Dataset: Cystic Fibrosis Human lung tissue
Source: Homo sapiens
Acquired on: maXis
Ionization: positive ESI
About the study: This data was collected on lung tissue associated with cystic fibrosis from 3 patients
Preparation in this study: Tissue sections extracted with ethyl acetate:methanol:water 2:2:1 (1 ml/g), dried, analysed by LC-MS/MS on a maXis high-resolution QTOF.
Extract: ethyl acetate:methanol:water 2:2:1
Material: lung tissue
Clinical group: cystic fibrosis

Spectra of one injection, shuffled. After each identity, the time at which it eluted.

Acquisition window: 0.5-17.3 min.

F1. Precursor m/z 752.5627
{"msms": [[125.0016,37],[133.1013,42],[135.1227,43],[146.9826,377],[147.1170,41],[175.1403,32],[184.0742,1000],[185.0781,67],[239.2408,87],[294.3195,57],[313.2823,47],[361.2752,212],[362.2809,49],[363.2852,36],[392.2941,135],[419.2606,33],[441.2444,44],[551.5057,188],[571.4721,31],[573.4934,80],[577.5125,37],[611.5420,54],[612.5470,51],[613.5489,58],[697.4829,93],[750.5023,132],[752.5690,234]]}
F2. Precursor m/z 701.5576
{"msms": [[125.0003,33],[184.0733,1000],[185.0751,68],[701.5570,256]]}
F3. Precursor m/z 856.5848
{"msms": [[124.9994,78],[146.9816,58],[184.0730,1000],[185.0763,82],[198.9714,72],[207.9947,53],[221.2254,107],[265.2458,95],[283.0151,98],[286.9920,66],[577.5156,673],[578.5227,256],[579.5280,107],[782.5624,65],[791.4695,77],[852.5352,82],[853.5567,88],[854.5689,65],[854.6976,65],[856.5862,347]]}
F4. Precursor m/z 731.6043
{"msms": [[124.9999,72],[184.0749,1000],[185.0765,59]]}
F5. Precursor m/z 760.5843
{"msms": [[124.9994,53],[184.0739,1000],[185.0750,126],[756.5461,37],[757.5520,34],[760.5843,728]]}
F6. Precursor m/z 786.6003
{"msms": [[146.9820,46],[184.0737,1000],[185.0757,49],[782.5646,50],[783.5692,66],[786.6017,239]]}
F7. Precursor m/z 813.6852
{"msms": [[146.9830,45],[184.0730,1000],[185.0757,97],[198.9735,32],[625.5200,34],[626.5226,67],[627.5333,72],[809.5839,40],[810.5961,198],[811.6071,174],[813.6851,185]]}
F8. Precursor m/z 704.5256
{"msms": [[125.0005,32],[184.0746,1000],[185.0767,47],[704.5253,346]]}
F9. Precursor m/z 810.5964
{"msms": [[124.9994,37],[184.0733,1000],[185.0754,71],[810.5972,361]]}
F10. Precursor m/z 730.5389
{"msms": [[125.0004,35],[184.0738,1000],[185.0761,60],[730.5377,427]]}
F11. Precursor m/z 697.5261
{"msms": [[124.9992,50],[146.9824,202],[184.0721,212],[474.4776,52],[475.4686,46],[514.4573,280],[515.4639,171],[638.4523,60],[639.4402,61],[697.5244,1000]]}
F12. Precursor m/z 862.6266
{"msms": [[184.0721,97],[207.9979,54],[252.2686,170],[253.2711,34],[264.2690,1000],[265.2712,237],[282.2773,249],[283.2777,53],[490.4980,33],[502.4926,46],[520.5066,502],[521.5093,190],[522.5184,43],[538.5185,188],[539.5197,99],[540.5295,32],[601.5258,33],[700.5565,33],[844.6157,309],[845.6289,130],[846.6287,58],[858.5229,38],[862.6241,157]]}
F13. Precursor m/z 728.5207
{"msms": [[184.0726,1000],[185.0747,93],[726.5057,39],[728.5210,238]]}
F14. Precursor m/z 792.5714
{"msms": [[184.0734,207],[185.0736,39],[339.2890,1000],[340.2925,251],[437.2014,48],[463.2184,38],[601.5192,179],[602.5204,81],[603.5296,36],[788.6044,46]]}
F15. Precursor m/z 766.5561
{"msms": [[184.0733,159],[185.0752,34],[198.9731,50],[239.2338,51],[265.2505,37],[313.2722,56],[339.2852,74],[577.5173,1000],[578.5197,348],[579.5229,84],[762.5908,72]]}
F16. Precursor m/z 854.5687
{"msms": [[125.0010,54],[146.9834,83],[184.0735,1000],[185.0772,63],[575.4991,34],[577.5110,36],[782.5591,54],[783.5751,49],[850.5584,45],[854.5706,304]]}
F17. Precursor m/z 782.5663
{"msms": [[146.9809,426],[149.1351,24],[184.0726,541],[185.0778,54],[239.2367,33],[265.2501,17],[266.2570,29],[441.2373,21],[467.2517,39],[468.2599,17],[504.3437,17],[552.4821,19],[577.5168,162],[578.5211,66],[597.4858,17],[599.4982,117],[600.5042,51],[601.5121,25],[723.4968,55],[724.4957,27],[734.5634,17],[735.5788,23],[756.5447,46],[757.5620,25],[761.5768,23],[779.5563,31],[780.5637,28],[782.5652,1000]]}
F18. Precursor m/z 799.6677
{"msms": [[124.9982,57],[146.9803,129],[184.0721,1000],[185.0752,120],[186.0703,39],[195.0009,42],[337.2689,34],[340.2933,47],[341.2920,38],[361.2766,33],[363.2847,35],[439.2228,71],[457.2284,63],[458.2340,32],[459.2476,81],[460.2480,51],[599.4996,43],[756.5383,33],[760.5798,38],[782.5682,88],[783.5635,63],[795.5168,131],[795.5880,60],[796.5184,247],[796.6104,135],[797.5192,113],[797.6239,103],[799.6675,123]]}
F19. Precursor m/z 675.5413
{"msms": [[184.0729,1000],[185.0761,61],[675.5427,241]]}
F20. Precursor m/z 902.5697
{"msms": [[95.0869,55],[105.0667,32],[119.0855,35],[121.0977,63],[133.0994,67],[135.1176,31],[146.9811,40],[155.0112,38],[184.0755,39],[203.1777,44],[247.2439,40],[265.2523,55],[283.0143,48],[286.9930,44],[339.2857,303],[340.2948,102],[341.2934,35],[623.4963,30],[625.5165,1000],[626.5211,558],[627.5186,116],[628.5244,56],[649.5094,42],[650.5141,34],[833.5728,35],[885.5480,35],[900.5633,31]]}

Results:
F1 (752.5627): Composition C43H79NO7P+; not identified further. Likely class: Glycerophospholipids. Eluted at 11.84 min.
F2 (701.5576): sphingomyelin; SM 34:2;O2; C39H77N2O6P; [M+H]+. Eluted at 11.35 min.
F3 (856.5848): C50H83NO8P+; most likely C50H82NO8P as [M+H]+. No structure assigned. Likely class: Glycerophospholipids. Eluted at 12.34 min.
F4 (731.6043): Composition C41H84N2O6P+; not identified further. Likely class: Sphingolipids. Eluted at 11.28 min.
F5 (760.5843): C42H83NO8P+; most likely C42H82NO8P as [M+H]+. No structure assigned. Likely class: Glycerophospholipids. Eluted at 11.59 min.
F6 (786.6003): Composition C44H85NO8P+; not identified further. Likely class: Glycerophospholipids. Eluted at 12.19 min.
F7 (813.6852): C47H94N2O6P+; most likely C47H93N2O6P as [M+H]+. No structure assigned. Likely class: Sphingolipids. Eluted at 12.46 min.
F8 (704.5256): C38H75NO8P+; most likely C38H74NO8P as [M+H]+. No structure assigned. Likely class: Glycerophospholipids. Eluted at 12.22 min.
F9 (810.5964): [M+H]+ of PC 38:4, C46H84NO8P (rule-based lipid annotation). Only the total of carbons and double bonds is known. Eluted at 11.56 min.
F10 (730.5389): C40H77NO8P+; most likely C40H76NO8P as [M+H]+. No structure assigned. Likely class: Glycerophospholipids. Eluted at 12.61 min.
F11 (697.5261): C37H75N2NaO6P+; most likely C37H75N2O6P as [M+Na]+. No structure assigned. Eluted at 11.14 min.
F12 (862.6266): Tentative: Hex2Cer 18:1;O2/16:0 (C46H87NO13, [M+H]+). Double-bond positions are not determined. (dihexosylceramide). Eluted at 11.93 min.
F13 (728.5207): C40H75NO8P+; most likely C40H74NO8P as [M+H]+. No structure assigned. Eluted at 11.62 min.
F14 (792.5714): Composition C42H83NO10P+; not identified further. Likely class: Glycerophospholipids. Eluted at 12.39 min.
F15 (766.5561): Fragments are those of a phosphatidylglycerol (or its isomer BMP). Mass fits PG 34:1, C40H77O10P, as [M+NH4]+. Only the total of carbons and double bonds is known. Eluted at 12.56 min.
F16 (854.5687): [M+H]+ of PC 42:10, C50H80NO8P. Eluted at 11.96 min.
F17 (782.5663): Composition C42H82NNaO8P+; not identified further. Likely class: Glycerophospholipids. Eluted at 11.61 min.
F18 (799.6677): [M+H]+ of SM 41:2;O2, C46H91N2O6P. Eluted at 12.00 min.
F19 (675.5413): C37H76N2O6P+; most likely C37H75N2O6P as [M+H]+. No structure assigned. Eluted at 11.12 min.
F20 (902.5697): C47H85NO13P+; most likely C47H81O13P as [M+NH4]+. No structure assigned. Likely class: Glycerophospholipids. Eluted at 11.77 min.
